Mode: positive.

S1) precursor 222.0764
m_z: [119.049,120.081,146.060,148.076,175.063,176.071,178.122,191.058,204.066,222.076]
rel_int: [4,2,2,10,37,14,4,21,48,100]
label: ["C8H7O+ (C3H5NO3 lost)","C8H10N+ (C3H2O4 lost)","C9H8NO+ (C2H4O3 lost)","C9H10NO+ (C2H2O3 lost)","C10H9NO2+•","C10H10NO2+ (CH2O2 lost)",null,"C10H9NO3+•","C11H10NO3+ (H2O lost)","precursor"]
Annotation?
Likely formula C11H11NO4 ([M+H]+, ion C11H12NO4+). RT 1.6 min.

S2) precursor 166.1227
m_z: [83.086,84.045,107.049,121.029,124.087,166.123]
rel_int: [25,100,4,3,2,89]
label: ["C6H11+ (C4H5NO lost)","C4H6NO+ (C6H10 lost)","C7H7O+ (C3H9N lost)",null,null,"precursor"]
What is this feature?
Ion formula C10H16NO+; adduct and structure open. RT 1.9 min.

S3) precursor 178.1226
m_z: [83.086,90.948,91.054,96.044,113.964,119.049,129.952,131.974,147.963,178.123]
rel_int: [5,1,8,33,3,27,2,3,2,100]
label: ["C6H11+ (C5H5NO lost)",null,"C7H7+ (C4H9NO lost)","C5H6NO+ (C6H10 lost)",null,"C8H7O+ (C3H9N lost)",null,null,null,"precursor"]
What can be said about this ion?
Ion formula C11H16NO+; adduct and structure open. RT 1.5 min.

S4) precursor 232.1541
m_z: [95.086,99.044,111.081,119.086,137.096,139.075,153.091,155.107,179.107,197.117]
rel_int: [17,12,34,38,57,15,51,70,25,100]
label: ["C7H11+ (C4H11NO4 lost)","C5H7O2+ (C6H15NO2 lost)","C7H11O+ (C4H11NO3 lost)","C9H11+ (C2H11NO4 lost)","C9H13O+ (C2H9NO3 lost)","C8H11O2+ (C3H11NO2 lost)","C9H13O2+ (C2H9NO2 lost)","C9H15O2+ (C2H7NO2 lost)","C11H15O2+ (2 H2O + NH3 lost)","C11H17O3+ (H2O + NH3 lost)"]
What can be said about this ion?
Best ion formula, uncertain: C11H22NO4+. RT 1.9 min.

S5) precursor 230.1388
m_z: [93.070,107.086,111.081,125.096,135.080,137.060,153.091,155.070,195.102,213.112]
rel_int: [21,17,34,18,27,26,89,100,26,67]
label: ["C7H9+ (C4H11NO4 lost)","C8H11+ (C3H9NO4 lost)","C7H11O+ (C4H9NO3 lost)","C8H13O+ (C3H7NO3 lost)","C9H11O+ (C2H9NO3 lost)","C8H9O2+ (C3H11NO2 lost)","C9H13O2+ (C2H7NO2 lost)","C8H11O3+ (C3H9NO lost)","C11H15O3+ (H2O + NH3 lost)","C11H17O4+ (NH3 lost)"]
What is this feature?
Likely formula C11H16O4 ([M+NH4]+, ion C11H20NO4+). RT 2.0 min.

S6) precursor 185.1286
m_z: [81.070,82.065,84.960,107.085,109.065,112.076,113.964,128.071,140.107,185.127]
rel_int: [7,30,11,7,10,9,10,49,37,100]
label: ["C6H9+ (C3H8N2O2 lost)","C5H8N+ (C4H9NO2 lost)",null,"C8H11+ (CH6N2O2 lost)","C7H9O+ (C2H8N2O lost)","C6H10NO+ (C3H7NO lost)",null,"C6H10NO2+ (C3H7N lost)","C8H14NO+ (CH3NO lost)","precursor"]
Which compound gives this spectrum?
Ion formula C9H17N2O2+; adduct and structure open. RT 1.8 min.

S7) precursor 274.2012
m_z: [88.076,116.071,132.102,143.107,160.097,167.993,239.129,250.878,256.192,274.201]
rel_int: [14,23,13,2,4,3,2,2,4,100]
label: ["C4H10NO+ (C10H18O3 lost)","C5H10NO2+ (C9H18O2 lost)","C6H14NO2+ (C8H14O2 lost)","C8H15O2+ (C6H13NO2 lost)","C7H14NO3+ (C7H14O lost)",null,null,null,"C14H26NO3+ (H2O lost)","precursor"]
What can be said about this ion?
Best ion formula, uncertain: C14H28NO4+. RT 1.7 min.

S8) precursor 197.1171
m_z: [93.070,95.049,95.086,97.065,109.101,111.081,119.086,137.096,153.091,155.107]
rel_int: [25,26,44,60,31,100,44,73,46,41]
label: ["C7H9+ (C4H8O3 lost)","C6H7O+ (C5H10O2 lost)","C7H11+ (C4H6O3 lost)","C6H9O+ (C5H8O2 lost)","C8H13+ (C3H4O3 lost)","C7H11O+ (C4H6O2 lost)","C9H11+ (C2H6O3 lost)","C9H13O+ (C2H4O2 lost)","C9H13O2+ (C2H4O lost)","C9H15O2+ (C2H2O lost)"]
What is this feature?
Ion formula C11H17O3+; adduct and structure open. RT 1.9 min.

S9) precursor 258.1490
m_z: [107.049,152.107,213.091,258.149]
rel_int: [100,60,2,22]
label: ["C7H7O+ (C9H13NO lost)","C9H14NO+ (C7H6O lost)",null,"precursor"]
Annotation?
Likely formula C16H19NO2 ([M+H]+, ion C16H20NO2+). RT 2.1 min.

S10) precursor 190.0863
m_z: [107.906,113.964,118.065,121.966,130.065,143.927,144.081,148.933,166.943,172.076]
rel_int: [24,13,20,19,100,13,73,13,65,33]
label: [null,null,"C8H8N+ (C3H4O2 lost)",null,"C9H8N+ (C2H4O2 lost)",null,"C10H10N+ (CH2O2 lost)",null,null,"C11H10NO+ (H2O lost)"]
What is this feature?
Ion formula C11H12NO2+; adduct and structure open. Another ion of the same compound would help confirm this. RT 1.4 min.

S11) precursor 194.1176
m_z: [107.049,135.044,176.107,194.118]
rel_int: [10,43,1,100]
label: ["C7H7O+ (C4H9NO lost)","C8H7O2+ (C3H9N lost)",null,"precursor"]
Identity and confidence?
Ion formula C11H16NO2+; adduct and structure open. RT 2.3 min.

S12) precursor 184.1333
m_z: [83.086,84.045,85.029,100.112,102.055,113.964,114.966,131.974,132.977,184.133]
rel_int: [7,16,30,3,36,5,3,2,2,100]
label: ["C6H11+ (C4H7NO2 lost)","C4H6NO+ (C6H12O lost)","C4H5O2+ (C6H13N lost)","C6H14N+ (C4H4O2 lost)","C4H8NO2+ (C6H10 lost)",null,null,null,null,"precursor"]
Identity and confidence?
Likely formula C10H17NO2 ([M+H]+, ion C10H18NO2+). RT 2.2 min.
Structure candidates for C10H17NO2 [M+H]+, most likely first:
  0.08 N-cyclohexyl-3-oxobutanamide, CC(=O)CC(=O)NC1CCCCC1
  0.06 4-(cyclohexylamino)but-2-enoic acid, O=C(O)C=CCNC1CCCCC1
  0.86 something else

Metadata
Species: Marinobacter
Instrument: Q Exactive
Preparation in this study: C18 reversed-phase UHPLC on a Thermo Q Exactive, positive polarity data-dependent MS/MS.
Treatment: iron 3 mM
Study: Bacterial inhibitory zone exp 20190118
